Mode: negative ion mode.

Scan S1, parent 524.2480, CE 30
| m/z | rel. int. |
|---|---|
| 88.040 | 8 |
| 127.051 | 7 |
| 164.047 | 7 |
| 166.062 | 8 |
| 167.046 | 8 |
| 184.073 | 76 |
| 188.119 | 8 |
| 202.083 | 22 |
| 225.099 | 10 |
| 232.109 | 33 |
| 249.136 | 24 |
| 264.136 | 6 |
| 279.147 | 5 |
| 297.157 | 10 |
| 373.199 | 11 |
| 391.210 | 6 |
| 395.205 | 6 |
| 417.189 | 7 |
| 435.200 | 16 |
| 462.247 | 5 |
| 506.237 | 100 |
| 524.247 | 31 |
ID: The ion is C22H34N7O8-. Likely class: Polypeptides. Estimated probability 0.99. RT = 174 s.
Annotated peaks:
  m/z 524.247 C22H34N7O8- precursor
  m/z 506.237 C22H32N7O7- (H2O lost)
  m/z 462.247 C21H32N7O5- (CH2O3 lost)
  m/z 435.200 C19H27N6O6- (C3H7NO2 lost)
  m/z 417.189 C19H25N6O5-
  m/z 395.205 C17H27N6O5-
  m/z 391.210 C18H27N6O4-
  m/z 373.199 C18H25N6O3-
  m/z 297.157 C13H21N4O4-
  m/z 279.147 C13H19N4O3-
  m/z 264.136 C13H18N3O3-
  m/z 249.136 C12H17N4O2-
  m/z 232.109 C12H14N3O2-
  m/z 225.099 C9H13N4O3-
  m/z 202.083 C7H12N3O4-
  m/z 188.119 C11H14N3-
  m/z 184.073 C7H10N3O3-
  m/z 167.046 C7H7N2O3-
  m/z 166.062 C7H8N3O2-
  m/z 164.047 C7H6N3O2-
  m/z 127.051 C5H7N2O2-
  m/z 88.040 C3H6NO2-

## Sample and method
Source: Lacticaseibacillus casei
Instrument: Thermo Orbitrap Exploris 120
Sample: treatment: hydrogen peroxide oxidative stress; medium: MRS; method: negative ion mode, reversed phase; genotype: evolved strain; time: 2 hours; dose: 1.5 mM; material: bacterial cells
Study: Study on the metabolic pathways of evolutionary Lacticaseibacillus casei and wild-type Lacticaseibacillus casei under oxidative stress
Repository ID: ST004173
